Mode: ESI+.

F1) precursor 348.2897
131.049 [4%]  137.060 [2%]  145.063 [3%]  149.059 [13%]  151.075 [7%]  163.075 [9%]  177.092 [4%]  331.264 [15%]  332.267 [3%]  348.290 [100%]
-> The ion is C22H38NO2+. Class: Carboxylic acids and derivatives. Estimated probability 1.00. Eluted at 4.1 min.

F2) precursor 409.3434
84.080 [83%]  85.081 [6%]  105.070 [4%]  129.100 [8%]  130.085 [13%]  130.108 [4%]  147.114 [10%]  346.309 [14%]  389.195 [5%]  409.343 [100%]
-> Ion C24H45N2O3+, likely [M+H]+ of C24H44N2O3; structure open. Class: Carboxylic acids and derivatives. Estimated probability 0.93. Eluted at 4.4 min.

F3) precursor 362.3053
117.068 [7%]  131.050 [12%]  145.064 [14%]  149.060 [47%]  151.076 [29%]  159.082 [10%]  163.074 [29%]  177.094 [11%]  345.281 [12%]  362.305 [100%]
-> The ion is C23H40NO2+. Class: Carboxylic acids and derivatives. Estimated probability 0.99. Eluted at 4.3 min.

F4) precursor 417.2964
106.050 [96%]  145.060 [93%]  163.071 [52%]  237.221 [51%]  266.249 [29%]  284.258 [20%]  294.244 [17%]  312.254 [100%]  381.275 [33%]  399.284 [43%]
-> Ion C21H41N2O6+, likely [M+H]+ of C21H40N2O6; structure open. Class: Carboxylic acids and derivatives. Estimated probability 0.97. Eluted at 4.5 min.
Ranked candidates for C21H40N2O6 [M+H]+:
  CCCCCCCCCCCCCC(O)CC(=O)NCC(=O)NC(CO)C(=O)O (in silico) 0.20
  CC(C)CCCCCCCCCCC(O)CC(=O)NCC(=O)NC(CO)C(=O)O (in silico) 0.04
  not listed 0.76

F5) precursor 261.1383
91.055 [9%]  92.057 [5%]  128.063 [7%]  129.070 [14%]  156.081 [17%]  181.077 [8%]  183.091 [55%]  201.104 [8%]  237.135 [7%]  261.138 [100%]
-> Ion C18H17N2+, likely [M+H]+ of C18H16N2; structure open. Estimated probability 0.90. Eluted at 4.2 min.

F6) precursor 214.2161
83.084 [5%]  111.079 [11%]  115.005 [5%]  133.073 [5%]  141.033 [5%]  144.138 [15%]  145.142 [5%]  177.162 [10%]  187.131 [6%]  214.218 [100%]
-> Not annotated. Eluted at 4.4 min.

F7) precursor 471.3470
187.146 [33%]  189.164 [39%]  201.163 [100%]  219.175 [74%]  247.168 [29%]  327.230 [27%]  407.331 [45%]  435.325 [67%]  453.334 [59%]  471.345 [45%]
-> The ion is C30H47O4+. Class: Prenol lipids. Estimated probability 1.00. Eluted at 4.2 min.

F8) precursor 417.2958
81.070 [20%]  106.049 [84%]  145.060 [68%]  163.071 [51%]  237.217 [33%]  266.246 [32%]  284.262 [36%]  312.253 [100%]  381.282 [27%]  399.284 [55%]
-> Ion C21H41N2O6+, likely [M+H]+ of C21H40N2O6; structure open. Estimated probability 0.94. Eluted at 4.4 min.
Ranked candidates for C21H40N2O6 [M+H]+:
  CCCCCCCCCCCCCC(O)CC(=O)NCC(=O)NC(CO)C(=O)O (in silico) 0.20
  CC(C)CCCCCCCCCCC(O)CC(=O)NCC(=O)NC(CO)C(=O)O (in silico) 0.04
  not listed 0.76

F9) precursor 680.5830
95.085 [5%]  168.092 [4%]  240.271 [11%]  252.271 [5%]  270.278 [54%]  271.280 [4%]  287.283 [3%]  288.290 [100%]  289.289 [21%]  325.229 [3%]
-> No annotation. Eluted at 4.2 min.

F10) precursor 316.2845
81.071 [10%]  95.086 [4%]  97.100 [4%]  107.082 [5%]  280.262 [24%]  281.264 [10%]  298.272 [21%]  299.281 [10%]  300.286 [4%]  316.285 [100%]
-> The ion is C18H38NO3+. Estimated probability 0.97. Eluted at 3.9 min.

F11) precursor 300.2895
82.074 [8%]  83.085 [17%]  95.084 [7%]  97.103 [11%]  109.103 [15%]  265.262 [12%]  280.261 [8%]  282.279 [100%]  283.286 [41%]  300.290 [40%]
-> The ion is C18H38NO2+. Estimated probability 1.00. Eluted at 4.2 min.

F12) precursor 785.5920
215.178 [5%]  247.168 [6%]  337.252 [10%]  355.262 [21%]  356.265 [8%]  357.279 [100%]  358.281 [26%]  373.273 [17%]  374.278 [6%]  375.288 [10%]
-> The ion is C48H81O8+. Estimated probability 1.00. Eluted at 4.2 min.
Ranked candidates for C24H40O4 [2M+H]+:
  Deoxycholic acid, CC(CCC(=O)O)C1CCC2C3CCC4CC(O)CCC4(C)C3CC(O)C12C 0.30
  ChenoDeoxyCholic acid, CC(CCC(=O)O)C1CCC2C3C(O)CC4CC(O)CCC4(C)C3CCC12C 0.13
  Hyodeoxycholic acid, CC(CCC(=O)O)C1CCC2C3CC(O)C4CC(O)CCC4(C)C3CCC12C 0.05
  CC(CCC(=O)O)C1CCC2C3CCC4CC(O)CCC4(C)C3C(O)CC12C 0.04
  1beta,3alpha-Dihydroxy-5beta-cholan-24-oic Acid, CC(CCC(=O)O)C1CCC2C3CCC4CC(O)CC(O)C4(C)C3CCC12C 0.03
  not listed 0.45

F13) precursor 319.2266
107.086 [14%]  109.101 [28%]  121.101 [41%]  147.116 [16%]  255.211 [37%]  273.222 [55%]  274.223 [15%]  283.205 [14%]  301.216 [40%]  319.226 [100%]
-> The ion is C20H31O3+. Class: Prenol lipids. Estimated probability 1.00. Eluted at 4.1 min.

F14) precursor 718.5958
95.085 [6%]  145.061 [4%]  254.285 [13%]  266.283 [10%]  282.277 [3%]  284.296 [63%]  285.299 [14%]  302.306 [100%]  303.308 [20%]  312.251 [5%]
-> Unknown. Eluted at 4.5 min.

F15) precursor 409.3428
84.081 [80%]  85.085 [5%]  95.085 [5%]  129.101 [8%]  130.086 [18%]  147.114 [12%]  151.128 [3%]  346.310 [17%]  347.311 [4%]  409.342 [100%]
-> Ion C24H45N2O3+, likely [M+H]+ of C24H44N2O3; structure open. Class: Carboxylic acids and derivatives. Estimated probability 0.94. Eluted at 4.4 min.

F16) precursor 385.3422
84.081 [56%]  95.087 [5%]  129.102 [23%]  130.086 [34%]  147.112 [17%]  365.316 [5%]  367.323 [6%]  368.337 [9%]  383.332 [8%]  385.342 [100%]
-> Tentative: Lys-C16:0 (C22H44N2O3, [M+H]+), CCCCCCCCCCCCCCCC(=O)NC(CCCCN)C(=O)O, or a close isomer. Ambiguous: CCCCCCCCCCCCCCCC(=O)NCCCCC(N)C(=O)O fits too. Belongs to Carboxylic acids and derivatives. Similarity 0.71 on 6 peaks. Eluted at 4.5 min.

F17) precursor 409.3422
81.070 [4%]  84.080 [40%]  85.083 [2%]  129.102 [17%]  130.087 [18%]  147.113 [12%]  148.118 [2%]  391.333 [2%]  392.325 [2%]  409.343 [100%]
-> Level 3: C24H44N2O3 | [M+H]+ | FA 18:2 amide of lysine or isomer. The chain is known only by its carbons and double bonds. Compound class: N-acyl amide. Eluted at 4.3 min.

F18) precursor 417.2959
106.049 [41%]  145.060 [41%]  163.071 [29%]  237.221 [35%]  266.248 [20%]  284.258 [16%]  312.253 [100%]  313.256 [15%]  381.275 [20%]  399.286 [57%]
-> The ion is C21H41N2O6+. Class: Carboxylic acids and derivatives. Estimated probability 0.99. Eluted at 4.5 min.

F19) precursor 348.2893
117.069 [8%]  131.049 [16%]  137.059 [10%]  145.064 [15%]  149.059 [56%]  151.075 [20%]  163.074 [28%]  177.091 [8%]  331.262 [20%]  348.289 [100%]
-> The ion is C22H38NO2+. Class: Carboxylic acids and derivatives. Estimated probability 1.00. Eluted at 4.1 min.

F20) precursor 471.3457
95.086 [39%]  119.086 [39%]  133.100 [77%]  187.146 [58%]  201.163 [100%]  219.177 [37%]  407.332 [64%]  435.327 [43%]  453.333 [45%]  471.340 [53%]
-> Unassigned. Eluted at 4.3 min.

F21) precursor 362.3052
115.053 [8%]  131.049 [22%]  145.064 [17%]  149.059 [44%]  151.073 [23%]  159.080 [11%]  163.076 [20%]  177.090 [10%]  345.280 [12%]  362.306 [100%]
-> The ion is C23H40NO2+. Class: Carboxylic acids and derivatives. Estimated probability 0.99. Eluted at 4.3 min.

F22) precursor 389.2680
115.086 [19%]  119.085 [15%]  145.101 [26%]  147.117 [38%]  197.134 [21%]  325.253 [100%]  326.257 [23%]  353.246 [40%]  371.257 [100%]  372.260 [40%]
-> The ion is C24H37O4+. Estimated probability 1.00. Eluted at 4.0 min.

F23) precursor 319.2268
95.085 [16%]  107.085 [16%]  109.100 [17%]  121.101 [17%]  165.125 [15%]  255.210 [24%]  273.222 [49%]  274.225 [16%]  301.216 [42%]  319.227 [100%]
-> The ion is C20H31O3+. Estimated probability 1.00. Eluted at 4.1 min.

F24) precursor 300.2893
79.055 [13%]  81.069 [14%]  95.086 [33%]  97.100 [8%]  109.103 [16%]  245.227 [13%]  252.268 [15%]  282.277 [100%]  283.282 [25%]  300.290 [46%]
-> The ion is C18H38NO2+. Estimated probability 1.00. Eluted at 4.3 min.

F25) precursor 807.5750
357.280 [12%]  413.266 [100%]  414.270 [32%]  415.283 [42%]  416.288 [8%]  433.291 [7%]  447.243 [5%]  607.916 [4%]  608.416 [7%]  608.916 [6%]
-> The ion is C48H80NaO8+. Estimated probability 0.96. Eluted at 4.2 min.
Ranked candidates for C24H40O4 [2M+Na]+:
  ChenoDeoxyCholic acid, CC(CCC(=O)O)C1CCC2C3C(O)CC4CC(O)CCC4(C)C3CCC12C 0.12
  Hyodeoxycholic acid, CC(CCC(=O)O)C1CCC2C3CC(O)C4CC(O)CCC4(C)C3CCC12C 0.09
  CC(CCC(=O)O)C1CCC2C3CCC4CC(O)CCC4(C)C3C(O)CC12C 0.07
  Isodeoxycholic acid, CC(CCC(=O)O)C1CCC2C3C(O)CC4CCCCC4(C)C3CC(O)C12C 0.03
  not listed 0.69

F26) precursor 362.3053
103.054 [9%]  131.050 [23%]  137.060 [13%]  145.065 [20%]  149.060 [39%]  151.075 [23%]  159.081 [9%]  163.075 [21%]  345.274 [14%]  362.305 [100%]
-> The ion is C23H40NO2+. Class: Carboxylic acids and derivatives. Estimated probability 0.99. Eluted at 4.4 min.

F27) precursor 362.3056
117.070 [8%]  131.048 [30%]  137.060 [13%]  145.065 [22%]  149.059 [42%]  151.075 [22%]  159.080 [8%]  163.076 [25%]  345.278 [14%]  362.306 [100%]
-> The ion is C23H40NO2+. Estimated probability 0.99. Eluted at 4.5 min.

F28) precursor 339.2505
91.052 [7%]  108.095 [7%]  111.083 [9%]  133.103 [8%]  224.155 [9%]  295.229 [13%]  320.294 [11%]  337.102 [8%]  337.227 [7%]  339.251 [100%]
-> Unassigned. Eluted at 4.4 min.

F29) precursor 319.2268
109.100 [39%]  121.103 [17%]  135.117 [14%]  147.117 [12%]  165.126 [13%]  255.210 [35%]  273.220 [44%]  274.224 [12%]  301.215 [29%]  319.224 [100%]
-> The ion is C20H31O3+. Class: Prenol lipids. Estimated probability 1.00. Eluted at 4.1 min.

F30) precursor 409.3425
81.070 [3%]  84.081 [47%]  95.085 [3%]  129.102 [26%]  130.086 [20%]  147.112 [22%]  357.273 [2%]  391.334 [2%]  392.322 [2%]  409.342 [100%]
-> The ion is C24H45N2O3+. Estimated probability 1.00. Eluted at 4.3 min.

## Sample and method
Source: Homo sapiens
MS platform: maXis
Run details: material: feces; method: reverse phase C18, ESI positive, maXis II; extract: methanol-water (1:1); clinical group: healthy
Project: twin study
Tags: fecal, NAFLD, twins
MassIVE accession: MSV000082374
